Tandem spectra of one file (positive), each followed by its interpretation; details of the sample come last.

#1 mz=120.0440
	92.049,73.68 C6H6N+
	97.007,4.00
	102.091,4.32
	120.044,100.00 precursor
Interpretation: C7H6NO+; most likely C7H5NO as [M+H]+. No structure assigned. (p = 0.98). Elutes at 1.8 min.
Possible structures for C7H5NO [M+H]+ (probability): Benzisoxazole, c1ccc2oncc2c1 0.28; Anthranil, c1ccc2nocc2c1 0.06; 2-Hydroxybenzonitrile, N#Cc1ccccc1O 0.05; not listed 0.61

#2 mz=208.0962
	84.960,50.78
	102.970,12.16
	120.980,7.66
	125.986,7.46
	130.028,7.33
	143.996,26.66
	148.039,47.19 C8H6NO2+
	149.023,78.66 C8H5O3+
	149.059,4.59 C9H9O2+
	190.086,100.00 C11H12NO2+
Interpretation: C11H14NO3+; most likely C11H13NO3 as [M+H]+. No structure assigned. Likely class: Benzene and substituted derivatives. (p = 0.98). Elutes at 2.0 min.
Possible structures for C11H13NO3 [M+H]+ (probability): 2-(propylcarbamoyl)benzoic acid, CCCNC(=O)c1ccccc1C(=O)O 0.45; not listed 0.55

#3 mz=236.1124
	136.052,27.51 C8H8O2+•
	142.122,32.45
	159.065,100.00 C7H11O4+
Interpretation: Ion formula C9H18NO6+; adduct and structure open. (p = 1.00). Elutes at 3.2 min.

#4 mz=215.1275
	109.101,100.00 C8H13+
	137.096,52.15 C9H13O+
	155.106,11.82 C9H15O2+
	159.020,8.78
	169.122,60.11 C10H17O2+
	197.117,15.94 C11H17O3+
Interpretation: C11H19O4+; most likely C11H18O4 as [M+H]+. No structure assigned. Likely class: Carboxylic acids and derivatives. (p = 0.99). Elutes at 3.2 min.

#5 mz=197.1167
	109.101,100.00 C8H13+
	137.096,31.49 C9H13O+
	169.122,12.84 C10H17O2+
Interpretation: Ion formula C11H17O3+; adduct and structure open. (p = 1.00). Elutes at 3.2 min.
Possible structures (probability): Methyl camphorate, (+)-, COC(=O)C1CCC(C)(C(=O)O)C1(C)C as [M+H-H2O]+ 0.13; COC(=O)C12CCC(CC1=O)C2(C)C as [M+H]+ 0.10; not listed 0.77

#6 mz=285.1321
	83.049,16.55 C5H7O+
	101.059,15.42 C5H9O2+
	107.049,100.00 C7H7O+
	119.070,5.45 C5H11O3+
	121.065,5.66 C8H9O+
	156.011,7.93
	159.080,6.50 C11H11O+
	267.122,82.96 C14H19O5+
Interpretation: C14H21O6+; most likely C14H20O6 as [M+H]+. No structure assigned. (p = 0.98). Elutes at 4.3 min.
Possible structures for C14H20O6 [M+H]+ (probability): O=C(CCc1ccc(O)cc1)OCC(CO)(CO)CO (in silico) 0.18; not listed 0.82

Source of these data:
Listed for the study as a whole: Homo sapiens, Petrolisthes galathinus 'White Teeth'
Acquired on: Q Exactive
Preparation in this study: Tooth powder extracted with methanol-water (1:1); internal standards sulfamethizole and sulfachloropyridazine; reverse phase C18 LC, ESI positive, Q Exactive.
Extract: methanol-water (1:1)
Method: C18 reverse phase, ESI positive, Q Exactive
Title: phase2 1000 teeth
Keywords: Teeth, Stains
